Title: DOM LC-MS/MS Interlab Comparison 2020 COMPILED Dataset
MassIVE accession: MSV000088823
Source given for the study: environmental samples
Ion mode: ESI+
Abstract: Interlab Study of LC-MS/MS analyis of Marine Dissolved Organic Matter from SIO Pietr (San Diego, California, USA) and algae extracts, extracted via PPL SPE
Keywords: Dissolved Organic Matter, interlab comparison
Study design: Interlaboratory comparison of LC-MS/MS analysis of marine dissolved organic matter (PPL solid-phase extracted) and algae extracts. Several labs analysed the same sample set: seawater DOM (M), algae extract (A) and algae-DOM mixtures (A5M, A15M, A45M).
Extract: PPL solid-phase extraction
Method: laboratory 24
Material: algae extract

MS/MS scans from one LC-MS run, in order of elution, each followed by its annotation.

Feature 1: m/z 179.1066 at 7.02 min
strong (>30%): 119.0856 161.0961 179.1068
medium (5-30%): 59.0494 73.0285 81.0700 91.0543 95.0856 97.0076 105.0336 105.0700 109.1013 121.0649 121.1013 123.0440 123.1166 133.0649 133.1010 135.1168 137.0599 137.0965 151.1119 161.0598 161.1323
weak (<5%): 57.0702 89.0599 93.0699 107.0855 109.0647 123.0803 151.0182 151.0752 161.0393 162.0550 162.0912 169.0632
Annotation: The ion is C11H15O2+. Estimated probability 1.00.
Peak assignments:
- 179.1068: C11H15O2+ (precursor)
- 161.0961: C11H13O+ (loss of H2O)
- 151.1119: C10H15O+ (loss of CO)
- 151.0752: C9H11O2+ (loss of C2H4)
- 137.0965: C9H13O+ (loss of C2H2O)
- 137.0599: C8H9O2+ (loss of C3H6)
- 135.1168: C10H15+ (loss of CO2)
- 133.1010: C10H13+ (loss of CH2O2)
- 133.0649: C9H9O+ (loss of C2H6O)
- 123.1166: C9H15+ (loss of C2O2)
- 123.0803: C8H11O+ (loss of C3H4O)
- 123.0440: C7H7O2+ (loss of C4H8)
- 121.0649: C8H9O+ (loss of C3H6O)
- 119.0856: C9H11+ (loss of C2H4O2)
- 109.1013: C8H13+ (loss of C3H2O2)
- 109.0647: C7H9O+ (loss of C4H6O)
- 107.0855: C8H11+ (loss of C3H4O2)
- 105.0700: C8H9+ (loss of C3H6O2)
- 105.0336: C7H5O+ (loss of C4H10O)
- 95.0856: C7H11+ (loss of C4H4O2)
- 93.0699: C7H9+ (loss of C4H6O2)
- 91.0543: C7H7+ (loss of C4H8O2)
- 81.0700: C6H9+ (loss of C5H6O2)
- 73.0285: C3H5O2+
- 59.0494: C3H7O+
- 57.0702: C4H9+

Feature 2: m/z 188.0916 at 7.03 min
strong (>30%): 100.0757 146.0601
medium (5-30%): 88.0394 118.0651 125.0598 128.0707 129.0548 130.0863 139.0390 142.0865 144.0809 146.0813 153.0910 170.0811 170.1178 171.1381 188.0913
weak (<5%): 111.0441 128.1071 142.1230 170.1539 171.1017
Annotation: Likely formula C8H13NO4 ([M+H]+, ion C8H14NO4+). Estimated probability 0.94.
Peak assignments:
- 188.0913: C8H14NO4+ (precursor)
- 170.0811: C8H12NO3+ (loss of H2O)
- 146.0813: C6H12NO3+ (loss of C2H2O)
- 142.0865: C7H12NO2+ (loss of CH2O2)
- 139.0390: C7H7O3+ (loss of CH7NO)
- 130.0863: C6H12NO2+ (loss of C2H2O2)
- 129.0548: C6H9O3+ (loss of C2H5NO)
- 128.0707: C6H10NO2+ (loss of C2H4O2)
- 125.0598: C7H9O2+ (loss of CH5NO2)
- 111.0441: C6H7O2+ (loss of C2H7NO2)
- 100.0757: C5H10NO+ (loss of C3H4O3)
- 88.0394: C3H6NO2+

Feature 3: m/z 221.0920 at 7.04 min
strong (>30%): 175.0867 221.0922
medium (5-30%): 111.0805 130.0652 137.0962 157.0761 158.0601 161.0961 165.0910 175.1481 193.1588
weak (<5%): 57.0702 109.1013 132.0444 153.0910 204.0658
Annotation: Likely formula C11H12N2O3 ([M+H]+, ion C11H13N2O3+). Estimated probability 0.93.
Peak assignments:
- 221.0922: C11H13N2O3+ (precursor)
- 204.0658: C11H10NO3+ (loss of NH3)
- 175.0867: C10H11N2O+ (loss of CH2O2)
- 165.0910: C10H13O2+ (loss of CN2O)
- 158.0601: C10H8NO+ (loss of CH5NO2)
- 157.0761: C10H9N2+ (loss of CH2O2 + H2O)
- 153.0910: C9H13O2+ (loss of C2N2O)
- 137.0962: C9H13O+ (loss of C2N2O2)
- 132.0444: C8H6NO+ (loss of C3H7NO2)
- 130.0652: C9H8N+ (loss of C2H5NO3)
- 111.0805: C7H11O+
- 109.1013: C8H13+
- 57.0702: C4H9+
Structure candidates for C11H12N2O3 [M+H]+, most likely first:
- Oxindolylalanine, NC(CC1C(=O)Nc2ccccc21)C(=O)O, p=0.47
- none of these, p=0.53

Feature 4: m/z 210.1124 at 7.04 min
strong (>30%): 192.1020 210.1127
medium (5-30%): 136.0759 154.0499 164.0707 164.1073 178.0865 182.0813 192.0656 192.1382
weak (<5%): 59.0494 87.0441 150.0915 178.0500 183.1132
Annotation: Likely formula C11H15NO3 ([M+H]+, ion C11H16NO3+). Estimated probability 0.90.
Peak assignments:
- 210.1127: C11H16NO3+ (precursor)
- 192.1020: C11H14NO2+ (loss of H2O)
- 182.0813: C9H12NO3+ (loss of C2H4)
- 178.0865: C10H12NO2+ (loss of CH4O)
- 164.1073: C10H14NO+ (loss of CH2O2)
- 164.0707: C9H10NO2+ (loss of C2H6O)
- 154.0499: C7H8NO3+ (loss of C4H8)
- 150.0915: C9H12NO+ (loss of C2H4O2)
- 136.0759: C8H10NO+ (loss of C3H6O2)
- 87.0441: C4H7O2+
- 59.0494: C3H7O+

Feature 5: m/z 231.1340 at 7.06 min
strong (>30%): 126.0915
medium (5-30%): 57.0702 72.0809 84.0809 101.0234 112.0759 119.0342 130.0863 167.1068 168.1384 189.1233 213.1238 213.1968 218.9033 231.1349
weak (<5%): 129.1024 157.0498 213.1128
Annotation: Likely formula C10H18N2O4 ([M+H]+, ion C10H19N2O4+). Likely class: Carboxylic acids and derivatives. Estimated probability 0.99.
Peak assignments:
- 231.1349: C10H19N2O4+ (precursor)
- 213.1238: C10H17N2O3+ (loss of H2O)
- 189.1233: C8H17N2O3+ (loss of C2H2O)
- 157.0498: C7H9O4+ (loss of C3H10N2)
- 130.0863: C6H12NO2+
- 129.1024: C6H13N2O+
- 126.0915: C7H12NO+
- 119.0342: C4H7O4+
- 112.0759: C6H10NO+
- 101.0234: C4H5O3+
- 84.0809: C5H10N+
- 72.0809: C4H10N+
- 57.0702: C4H9+
Structure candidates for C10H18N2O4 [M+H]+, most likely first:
- N,N'-Diacetyl-lysine, CC(=O)NCCCCC(NC(C)=O)C(=O)O, p=0.50
- none of these, p=0.50

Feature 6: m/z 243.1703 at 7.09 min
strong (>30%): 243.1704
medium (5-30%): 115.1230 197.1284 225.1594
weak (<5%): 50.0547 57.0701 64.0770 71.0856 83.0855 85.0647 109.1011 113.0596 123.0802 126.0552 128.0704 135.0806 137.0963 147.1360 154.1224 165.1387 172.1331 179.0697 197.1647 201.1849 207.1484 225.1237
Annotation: Likely formula C12H22N2O3 ([M+H]+, ion C12H23N2O3+). Estimated probability 0.81.
Peak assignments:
- 243.1704: C12H23N2O3+ (precursor)
- 225.1594: C12H21N2O2+ (loss of H2O)
- 207.1484: C12H19N2O+ (loss of 2 H2O)
- 197.1647: C11H21N2O+ (loss of CH2O2)
- 197.1284: C10H17N2O2+ (loss of C2H6O)
- 172.1331: C9H18NO2+ (loss of C3H5NO)
- 165.1387: C10H17N2+ (loss of C2H6O3)
- 154.1224: C9H16NO+ (loss of C3H7NO2)
- 137.0963: C9H13O+
- 135.0806: C9H11O+
- 128.0704: C6H10NO2+
- 126.0552: C6H8NO2+
- 123.0802: C8H11O+
- 115.1230: C6H15N2+
- 113.0596: C6H9O2+
- 109.1011: C8H13+
- 85.0647: C5H9O+
- 83.0855: C6H11+
- 71.0856: C5H11+
- 57.0701: C4H9+

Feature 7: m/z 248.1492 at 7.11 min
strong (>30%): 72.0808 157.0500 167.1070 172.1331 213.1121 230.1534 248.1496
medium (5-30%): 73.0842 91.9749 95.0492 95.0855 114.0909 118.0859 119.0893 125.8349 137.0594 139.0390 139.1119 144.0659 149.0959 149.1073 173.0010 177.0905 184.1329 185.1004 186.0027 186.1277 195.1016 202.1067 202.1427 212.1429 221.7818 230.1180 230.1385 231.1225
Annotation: The ion is C11H22NO5+. Estimated probability 1.00.
Peak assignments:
- 248.1496: C11H22NO5+ (precursor)
- 231.1225: C11H19O5+ (loss of NH3)
- 230.1385: C11H20NO4+ (loss of H2O)
- 213.1121: C11H17O4+ (loss of H2O + NH3)
- 202.1067: C9H16NO4+ (loss of C2H6O)
- 195.1016: C11H15O3+ (loss of 2 H2O + NH3)
- 184.1329: C10H18NO2+ (loss of CH2O2 + H2O)
- 177.0905: C11H13O2+ (loss of H9NO3)
- 172.1331: C9H18NO2+ (loss of C2H4O3)
- 167.1070: C10H15O2+ (loss of CH7NO3)
- 149.0959: C10H13O+ (loss of CH9NO4)
- 139.1119: C9H15O+
- 137.0594: C8H9O2+
- 95.0855: C7H11+
- 95.0492: C6H7O+

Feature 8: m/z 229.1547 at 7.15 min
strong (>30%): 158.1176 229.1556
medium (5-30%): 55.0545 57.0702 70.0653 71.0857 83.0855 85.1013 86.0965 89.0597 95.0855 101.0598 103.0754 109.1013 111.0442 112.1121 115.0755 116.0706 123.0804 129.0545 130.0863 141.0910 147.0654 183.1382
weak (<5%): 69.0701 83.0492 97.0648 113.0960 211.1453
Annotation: Likely formula C11H20N2O3 ([M+H]+, ion C11H21N2O3+). Estimated probability 0.79.
Peak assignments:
- 229.1556: C11H21N2O3+ (precursor)
- 158.1176: C8H16NO2+ (loss of C3H5NO)
- 141.0910: C8H13O2+ (loss of C3H8N2O)
- 130.0863: C6H12NO2+ (loss of C5H9NO)
- 129.0545: C6H9O3+
- 123.0804: C8H11O+
- 116.0706: C5H10NO2+
- 115.0755: C6H11O2+
- 113.0960: C7H13O+
- 112.1121: C7H14N+
- 111.0442: C6H7O2+
- 109.1013: C8H13+
- 103.0754: C5H11O2+
- 101.0598: C5H9O2+
- 97.0648: C6H9O+
- 95.0855: C7H11+
- 86.0965: C5H12N+
- 85.1013: C6H13+
- 83.0855: C6H11+
- 83.0492: C5H7O+
- 71.0857: C5H11+
- 70.0653: C4H8N+
- 69.0701: C5H9+
- 57.0702: C4H9+
- 55.0545: C4H7+

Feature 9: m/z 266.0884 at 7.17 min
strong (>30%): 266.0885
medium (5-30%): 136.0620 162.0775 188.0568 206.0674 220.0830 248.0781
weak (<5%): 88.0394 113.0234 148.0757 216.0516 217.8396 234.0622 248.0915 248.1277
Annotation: Likely formula C10H11N5O4 ([M+H]+, ion C10H12N5O4+). Estimated probability 0.89.
Peak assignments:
- 266.0885: C10H12N5O4+ (precursor)
- 248.0781: C10H10N5O3+ (loss of H2O)
- 234.0622: C9H8N5O3+ (loss of CH4O)
- 220.0830: C9H10N5O2+ (loss of CH2O2)
- 216.0516: C9H6N5O2+ (loss of CH6O2)
- 206.0674: C8H8N5O2+ (loss of C2H4O2)
- 188.0568: C8H6N5O+ (loss of C2H6O3)
- 162.0775: C7H8N5+
- 136.0620: C5H6N5+
- 113.0234: C5H5O3+
- 88.0394: C3H6NO2+

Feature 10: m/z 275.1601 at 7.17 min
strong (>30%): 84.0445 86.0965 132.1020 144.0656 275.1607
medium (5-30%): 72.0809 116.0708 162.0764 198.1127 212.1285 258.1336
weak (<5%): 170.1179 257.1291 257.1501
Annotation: Level 3: related to the [M+H]+ ion of gamma-Glutamylleucine, CC(C)CC(N=C(O)CCC(N)C(=O)O)C(=O)O, with +CH2 (+14.0157 Da). Formula C12H22N2O5, [M+H]+. Likely change: one more CH2 (methylated form or homolog).
Peak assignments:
- 275.1607: C12H23N2O5+ (precursor)
- 258.1336: C12H20NO5+ (loss of NH3)
- 257.1501: C12H21N2O4+ (loss of H2O)
- 212.1285: C11H18NO3+ (loss of CH5NO2)
- 198.1127: C10H16NO3+ (loss of C2H7NO2)
- 170.1179: C9H16NO2+
- 144.0656: C6H10NO3+
- 132.1020: C6H14NO2+
- 116.0708: C5H10NO2+
- 86.0965: C5H12N+
- 84.0445: C4H6NO+

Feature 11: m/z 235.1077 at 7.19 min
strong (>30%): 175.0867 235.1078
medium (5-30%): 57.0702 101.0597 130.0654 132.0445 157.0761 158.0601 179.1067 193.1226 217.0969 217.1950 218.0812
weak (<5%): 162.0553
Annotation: Likely formula C12H14N2O3 ([M+H]+, ion C12H15N2O3+). Estimated probability 0.82.
Peak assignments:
- 235.1078: C12H15N2O3+ (precursor)
- 218.0812: C12H12NO3+ (loss of NH3)
- 217.0969: C12H13N2O2+ (loss of H2O)
- 179.1067: C11H15O2+ (loss of CN2O)
- 175.0867: C10H11N2O+ (loss of C2H4O2)
- 162.0553: C9H8NO2+ (loss of C3H7NO)
- 158.0601: C10H8NO+ (loss of C2H7NO2)
- 157.0761: C10H9N2+ (loss of C2H6O3)
- 132.0445: C8H6NO+
- 130.0654: C9H8N+
- 101.0597: C5H9O2+
- 57.0702: C4H9+

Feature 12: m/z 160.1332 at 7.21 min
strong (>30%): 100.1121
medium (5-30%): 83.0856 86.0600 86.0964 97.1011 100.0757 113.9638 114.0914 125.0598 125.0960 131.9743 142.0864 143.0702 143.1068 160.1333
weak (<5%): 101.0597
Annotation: The ion is C8H18NO2+. Estimated probability 1.00.
Peak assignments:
- 160.1333: C8H18NO2+ (precursor)
- 143.1068: C8H15O2+ (loss of NH3)
- 125.0960: C8H13O+ (loss of H2O + NH3)
- 114.0914: C6H12NO+ (loss of C2H6O)
- 101.0597: C5H9O2+ (loss of C3H9N)
- 100.1121: C6H14N+ (loss of C2H4O2)
- 100.0757: C5H10NO+ (loss of C3H8O)
- 97.1011: C7H13+ (loss of CH5NO2)
- 86.0964: C5H12N+ (loss of C3H6O2)
- 86.0600: C4H8NO+ (loss of C4H10O)
- 83.0856: C6H11+ (loss of C2H7NO2)
